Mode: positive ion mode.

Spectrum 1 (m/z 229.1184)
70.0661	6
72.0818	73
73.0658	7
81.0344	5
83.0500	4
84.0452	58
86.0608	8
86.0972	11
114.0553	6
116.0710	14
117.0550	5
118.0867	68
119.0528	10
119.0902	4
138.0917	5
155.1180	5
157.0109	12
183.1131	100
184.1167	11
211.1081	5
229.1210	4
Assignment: Main product ions: 183.1131 C9H15N2O2+, 72.0818 C4H10N+. Composition C10H17N2O4+; not identified further. Class: Carboxylic acids and derivatives. Confidence 1.00. Observed at 2.0 min.

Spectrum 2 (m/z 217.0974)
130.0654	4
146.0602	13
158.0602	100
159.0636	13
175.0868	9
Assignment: Main product ions: 175.0868 C10H11N2O+, 158.0602 C10H8NO+, 146.0602 C9H8NO+, 130.0654 C9H8N+. Composition C12H13N2O2+; not identified further. Confidence 1.00. Observed at 2.0 min.
Candidates, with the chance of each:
Bacilsubteramide A, CC(=O)NCCC1(O)C(=O)Nc2ccccc21 as [M+H-H2O]+ 0.17
CC(=O)NCC=C1C(=O)Nc2ccccc21 as [M+H]+ (in silico) 0.03
something else 0.80

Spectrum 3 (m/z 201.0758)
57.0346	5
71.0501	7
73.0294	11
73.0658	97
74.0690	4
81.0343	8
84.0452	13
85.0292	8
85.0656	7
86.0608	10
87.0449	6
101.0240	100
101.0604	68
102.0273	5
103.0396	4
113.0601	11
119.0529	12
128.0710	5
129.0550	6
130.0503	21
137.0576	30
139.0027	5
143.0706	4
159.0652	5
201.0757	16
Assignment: Composition C9H13O5+; not identified further. May be an in-source fragment. Confidence 0.91. Observed at 2.2 min.

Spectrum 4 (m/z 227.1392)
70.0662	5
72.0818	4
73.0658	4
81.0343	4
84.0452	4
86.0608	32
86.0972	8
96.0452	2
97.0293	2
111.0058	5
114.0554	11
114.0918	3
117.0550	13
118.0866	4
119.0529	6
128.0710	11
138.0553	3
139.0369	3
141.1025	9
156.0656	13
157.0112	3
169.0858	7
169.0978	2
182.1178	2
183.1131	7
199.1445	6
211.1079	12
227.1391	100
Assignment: Peaks explained: 156.0656 C7H10NO3+, 117.0550 C5H9O3+, 86.0608 C4H8NO+. C11H19N2O3+; most likely C11H18N2O3 as [M+H]+. No structure assigned. Class: Carboxylic acids and derivatives. Confidence 0.94. Observed at 2.2 min.

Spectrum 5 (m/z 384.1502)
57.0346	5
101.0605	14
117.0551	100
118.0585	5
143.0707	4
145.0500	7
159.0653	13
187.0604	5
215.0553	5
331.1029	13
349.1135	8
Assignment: Assigned ions: 331.1029 C14H19O9+, 117.0551 C5H9O3+, 101.0605 C5H9O2+. C14H26NO11+; most likely C14H22O11 as [M+NH4]+. No structure assigned. Confidence 0.91. Observed at 2.3 min.

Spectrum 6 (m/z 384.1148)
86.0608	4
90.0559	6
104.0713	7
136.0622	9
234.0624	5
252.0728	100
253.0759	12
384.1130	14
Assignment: Level 3: C14H17N5O8 | [M+H]+ | S-N6-succinyladenosine or isomer | O=C(O)CC(Nc1ncnc2c1ncn2C1OC(CO)C(O)C1O)C(=O)O. (Nucleosides, nucleotides, and analogues > Purine nucleosides). Observed at 1.5 min.

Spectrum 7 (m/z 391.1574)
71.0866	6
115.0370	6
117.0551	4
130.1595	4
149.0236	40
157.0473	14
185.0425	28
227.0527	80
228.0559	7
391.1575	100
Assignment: No confident match or formula. Observed at 2.4 min.

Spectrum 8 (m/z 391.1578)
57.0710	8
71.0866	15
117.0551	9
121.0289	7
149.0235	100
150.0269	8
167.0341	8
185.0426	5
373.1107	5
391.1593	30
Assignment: No confident match or formula. Observed at 2.2 min.

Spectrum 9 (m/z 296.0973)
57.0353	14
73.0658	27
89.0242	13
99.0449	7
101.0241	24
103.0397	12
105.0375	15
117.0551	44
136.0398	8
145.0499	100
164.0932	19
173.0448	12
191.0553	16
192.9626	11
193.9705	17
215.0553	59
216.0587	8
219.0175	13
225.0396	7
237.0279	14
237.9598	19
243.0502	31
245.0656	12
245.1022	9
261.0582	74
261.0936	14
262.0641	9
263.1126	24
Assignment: Peaks explained: 243.0502 C10H11O7+, 215.0553 C9H11O6+, 145.0499 C6H9O4+, 117.0551 C5H9O3+, 101.0241 C4H5O3+, 73.0658 C4H9O+. C10H18NO9+; most likely C10H14O9 as [M+NH4]+. No structure assigned. Confidence 0.95. Observed at 1.8 min.

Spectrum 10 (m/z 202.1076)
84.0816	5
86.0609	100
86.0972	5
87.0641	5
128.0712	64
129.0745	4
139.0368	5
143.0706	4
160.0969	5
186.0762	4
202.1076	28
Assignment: Main product ions: 160.0969 C7H14NO3+, 128.0712 C6H10NO2+, 86.0609 C4H8NO+. Composition C9H16NO4+; not identified further. Class: Carboxylic acids and derivatives. Confidence 0.99. Observed at 1.6 min.

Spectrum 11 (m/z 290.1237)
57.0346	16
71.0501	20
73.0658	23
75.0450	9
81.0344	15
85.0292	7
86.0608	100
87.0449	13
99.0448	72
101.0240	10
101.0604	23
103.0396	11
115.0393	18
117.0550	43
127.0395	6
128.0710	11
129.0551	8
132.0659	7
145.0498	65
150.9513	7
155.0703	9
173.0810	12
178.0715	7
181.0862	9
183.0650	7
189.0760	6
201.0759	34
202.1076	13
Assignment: Assigned ions: 201.0759 C9H13O5+, 145.0498 C6H9O4+, 117.0550 C5H9O3+, 99.0448 C5H7O2+, 86.0608 C4H8NO+, 73.0658 C4H9O+. Best ion formula, uncertain: C12H20NO7+. Confidence 0.82. Observed at 2.1 min.

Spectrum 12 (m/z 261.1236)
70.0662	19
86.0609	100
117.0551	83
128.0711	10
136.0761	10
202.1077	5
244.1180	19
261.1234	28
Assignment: Assigned ions: 117.0551 C5H9O3+, 86.0609 C4H8NO+. cyclo(tyrosyl-prolyl), O=C1NC(Cc2ccc(O)cc2)C(=O)N2CCCC12 or a close isomer (C14H16N2O3, [M+H]+). Confidence 0.93. Observed at 2.1 min.
Candidates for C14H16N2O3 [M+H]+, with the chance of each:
cyclo(tyrosyl-prolyl), O=C1NC(Cc2ccc(O)cc2)C(=O)N2CCCC12 0.13
something else 0.87

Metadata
Sample origin: Fusarium fujikuroi
Mass spectrometer: Q Exactive
Treatment: unconditioned medium control
Material: culture extract
Medium: high-nitrogen ICI medium (60 mM NH4NO3)
Dataset: Fusarium
Accession: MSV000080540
